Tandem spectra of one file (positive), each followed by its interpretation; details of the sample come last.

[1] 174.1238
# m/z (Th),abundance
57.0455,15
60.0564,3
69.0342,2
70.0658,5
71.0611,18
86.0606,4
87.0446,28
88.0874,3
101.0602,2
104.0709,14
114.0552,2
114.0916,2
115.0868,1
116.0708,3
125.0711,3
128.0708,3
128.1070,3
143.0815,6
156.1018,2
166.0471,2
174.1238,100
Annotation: Likely formula C7H15N3O2 ([M+H]+, ion C7H16N3O2+). Likely class: Carboxylic acids and derivatives. Estimated probability 0.92. Retention 0.4 min.
Possible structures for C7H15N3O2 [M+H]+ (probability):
CN=C(NC)NCCCC(=O)O (in silico): 0.21
other: 0.79
Fragment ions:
57.0455 C2H5N2+
69.0342 C4H5O+
70.0658 C4H8N+
71.0611 C3H7N2+
86.0606 C4H8NO+ loss of C3H8N2O
87.0446 C4H7O2+ loss of C3H9N3
88.0874 C3H10N3+ loss of C4H6O2
101.0602 C5H9O2+ loss of C2H7N3
104.0709 C4H10NO2+ loss of C3H6N2
114.0552 C5H8NO2+ loss of C2H8N2
114.0916 C6H12NO+ loss of CH4N2O
115.0868 C5H11N2O+ loss of C2H5NO
116.0708 C5H10NO2+ loss of C2H6N2
125.0711 C6H9N2O+ loss of CH7NO
128.0708 C6H10NO2+ loss of CH6N2
143.0815 C6H11N2O2+ loss of CH5N
174.1238 precursor

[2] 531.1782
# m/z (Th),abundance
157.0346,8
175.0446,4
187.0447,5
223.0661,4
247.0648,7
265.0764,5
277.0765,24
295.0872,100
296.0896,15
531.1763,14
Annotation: No confident match or formula. Retention 0.3 min.

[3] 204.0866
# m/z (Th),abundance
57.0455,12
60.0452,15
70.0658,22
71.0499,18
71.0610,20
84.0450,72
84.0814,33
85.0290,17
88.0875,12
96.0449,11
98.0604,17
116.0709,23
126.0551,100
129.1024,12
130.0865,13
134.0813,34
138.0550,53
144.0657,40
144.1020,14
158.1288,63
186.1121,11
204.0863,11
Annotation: The ion is C8H14NO5+. Estimated probability 1.00. Retention 0.4 min.
Fragment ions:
60.0452 C2H6NO+
70.0658 C4H8N+
71.0499 C4H7O+
84.0450 C4H6NO+
84.0814 C5H10N+
85.0290 C4H5O2+
96.0449 C5H6NO+
98.0604 C5H8NO+
116.0709 C5H10NO2+ loss of C3H4O3
126.0551 C6H8NO2+ loss of C2H6O3
130.0865 C6H12NO2+ loss of C2H2O3
134.0813 C5H12NO3+ loss of C3H2O2
138.0550 C7H8NO2+ loss of CH6O3
144.0657 C6H10NO3+ loss of C2H4O2
204.0863 precursor

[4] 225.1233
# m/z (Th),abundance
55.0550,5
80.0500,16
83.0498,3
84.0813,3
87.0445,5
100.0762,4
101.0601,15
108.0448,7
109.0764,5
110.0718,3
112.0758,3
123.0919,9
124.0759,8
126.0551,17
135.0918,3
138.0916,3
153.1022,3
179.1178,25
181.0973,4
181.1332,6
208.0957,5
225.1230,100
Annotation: Likely formula C11H16N2O3 ([M+H]+, ion C11H17N2O3+). Estimated probability 0.72. Retention 0.4 min.
Fragment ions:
55.0550 C4H7+
80.0500 C5H6N+
83.0498 C5H7O+
84.0813 C5H10N+
87.0445 C4H7O2+
100.0762 C5H10NO+
101.0601 C5H9O2+
108.0448 C6H6NO+
109.0764 C6H9N2+
112.0758 C6H10NO+
123.0919 C7H11N2+
124.0759 C7H10NO+
126.0551 C6H8NO2+ loss of C5H9NO
135.0918 C8H11N2+ loss of C3H6O3
138.0916 C8H12NO+ loss of C3H5NO2
153.1022 C8H13N2O+ loss of C3H4O2
179.1178 C10H15N2O+ loss of CH2O2
181.0973 C9H13N2O2+ loss of C2H4O
181.1332 C10H17N2O+ loss of CO2
225.1230 precursor

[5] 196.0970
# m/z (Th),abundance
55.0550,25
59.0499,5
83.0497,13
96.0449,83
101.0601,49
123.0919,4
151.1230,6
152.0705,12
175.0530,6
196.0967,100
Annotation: The ion is C10H14NO3+. Estimated probability 0.99. Retention 0.4 min.
Possible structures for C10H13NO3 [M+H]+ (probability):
5-(4-oxo-1-pyridinyl)pentanoic acid, O=C(O)CCCCn1ccc(=O)cc1: 0.14
O=C([O-])CCCC[n+]1cccc(O)c1 (in silico): 0.03
other: 0.83
Fragment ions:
55.0550 C4H7+
59.0499 C3H7O+
83.0497 C5H7O+
96.0449 C5H6NO+
101.0601 C5H9O2+ loss of C5H5NO
152.0705 C8H10NO2+ loss of C2H4O
196.0967 precursor

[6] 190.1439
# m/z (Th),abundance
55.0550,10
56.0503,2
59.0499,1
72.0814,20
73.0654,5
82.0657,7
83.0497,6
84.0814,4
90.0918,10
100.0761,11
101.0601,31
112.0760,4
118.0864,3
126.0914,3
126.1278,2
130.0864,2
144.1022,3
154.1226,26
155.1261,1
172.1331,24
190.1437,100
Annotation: Likely formula C9H19NO3 ([M+H]+, ion C9H20NO3+). Estimated probability 0.99. Retention 0.4 min.
Possible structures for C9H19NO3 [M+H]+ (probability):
CC(O)C(C)NCCCCC(=O)O (in silico): 0.08
5-(4-hydroxybutylamino)pentanoic acid, O=C(O)CCCCNCCCCO: 0.07
other: 0.85
Fragment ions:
55.0550 C4H7+
56.0503 C3H6N+
59.0499 C3H7O+
72.0814 C4H10N+
73.0654 C4H9O+
82.0657 C5H8N+
83.0497 C5H7O+
84.0814 C5H10N+
90.0918 C4H12NO+
100.0761 C5H10NO+ loss of C4H10O2
101.0601 C5H9O2+ loss of C4H11NO
112.0760 C6H10NO+ loss of C3H10O2
118.0864 C5H12NO2+ loss of C4H8O
126.0914 C7H12NO+ loss of C2H8O2
126.1278 C8H16N+ loss of CH2O2 + H2O
130.0864 C6H12NO2+ loss of C3H8O
144.1022 C7H14NO2+ loss of C2H6O
154.1226 C9H16NO+ loss of 2 H2O
172.1331 C9H18NO2+ loss of H2O
190.1437 precursor

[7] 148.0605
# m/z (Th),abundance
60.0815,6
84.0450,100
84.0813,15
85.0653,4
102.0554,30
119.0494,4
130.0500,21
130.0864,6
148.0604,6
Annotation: Level 3: C5H9NO4 | [M+H]+ | glutamic acid or isomer | NC(CCC(=O)O)C(=O)O. Retention 0.4 min.
Fragment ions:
84.0450 C4H6NO+ loss of CH2O2 + H2O
102.0554 C4H8NO2+ loss of CH2O2
130.0500 C5H8NO3+ loss of H2O
148.0604 precursor

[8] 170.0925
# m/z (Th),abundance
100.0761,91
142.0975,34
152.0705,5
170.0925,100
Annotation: The ion is C7H12N3O2+. May be an in-source fragment. Estimated probability 1.00. Retention 0.4 min.
Fragment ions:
100.0761 C5H10NO+ loss of C2H2N2O
142.0975 C6H12N3O+ loss of CO
170.0925 precursor

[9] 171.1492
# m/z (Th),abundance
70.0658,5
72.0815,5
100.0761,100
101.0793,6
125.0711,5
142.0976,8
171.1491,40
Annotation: The ion is C9H19N2O+. Estimated probability 0.98. Retention 0.3 min.
Fragment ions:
70.0658 C4H8N+
72.0815 C4H10N+ loss of C5H9NO
100.0761 C5H10NO+ loss of C4H9N
171.1491 precursor

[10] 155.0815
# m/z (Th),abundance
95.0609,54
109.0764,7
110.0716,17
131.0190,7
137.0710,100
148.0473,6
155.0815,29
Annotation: Likely formula C7H10N2O2 ([M+H]+, ion C7H11N2O2+). Estimated probability 0.99. Retention 0.3 min.
Possible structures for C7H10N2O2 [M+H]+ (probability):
3-(1-methylimidazol-4-yl)propanoic acid, Cn1cnc(CCC(=O)O)c1: 0.10
other: 0.90
Fragment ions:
95.0609 C5H7N2+ loss of C2H4O2
109.0764 C6H9N2+ loss of CH2O2
137.0710 C7H9N2O+ loss of H2O
155.0815 precursor

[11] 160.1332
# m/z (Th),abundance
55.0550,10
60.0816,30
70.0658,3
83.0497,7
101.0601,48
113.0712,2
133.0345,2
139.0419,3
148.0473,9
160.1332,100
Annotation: The ion is C8H18NO2+. Estimated probability 1.00. Retention 0.3 min.
Fragment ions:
55.0550 C4H7+
60.0816 C3H10N+
70.0658 C4H8N+ loss of C4H10O2
83.0497 C5H7O+ loss of C3H11NO
101.0601 C5H9O2+ loss of C3H9N
160.1332 precursor

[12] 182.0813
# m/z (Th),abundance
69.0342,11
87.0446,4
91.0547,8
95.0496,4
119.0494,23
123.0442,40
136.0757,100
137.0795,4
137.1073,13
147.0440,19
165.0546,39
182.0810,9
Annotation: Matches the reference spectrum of Tyrosine. Formula C9H11NO3, ion [M+H]+, structure NC(Cc1ccc(O)cc1)C(=O)O. Retention 0.4 min.
Fragment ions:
91.0547 C7H7+ loss of C2H5NO3
95.0496 C6H7O+ loss of C3H5NO2
119.0494 C8H7O+ loss of CH5NO2
123.0442 C7H7O2+ loss of C2H5NO
136.0757 C8H10NO+ loss of CH2O2
147.0440 C9H7O2+ loss of H2O + NH3
165.0546 C9H9O3+ loss of NH3
182.0810 precursor

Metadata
Species: Rattus norvegicus
Acquired on: Q Exactive
Preparation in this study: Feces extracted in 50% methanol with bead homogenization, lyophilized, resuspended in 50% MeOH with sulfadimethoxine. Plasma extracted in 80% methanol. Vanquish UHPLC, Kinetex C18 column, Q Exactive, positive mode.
Run details: material: feces; time: time point 2; latitude and longitude as deposited: 42.06 N, 87.67 W; treatment: prebiotic diet (GOS and polydextrose); method: C18 reverse phase, positive mode, Q Exactive; strain: Sprague Dawley; extract: methanol-water methanol-water (1:1)
Title: ONR Primary - Stool and Plasma
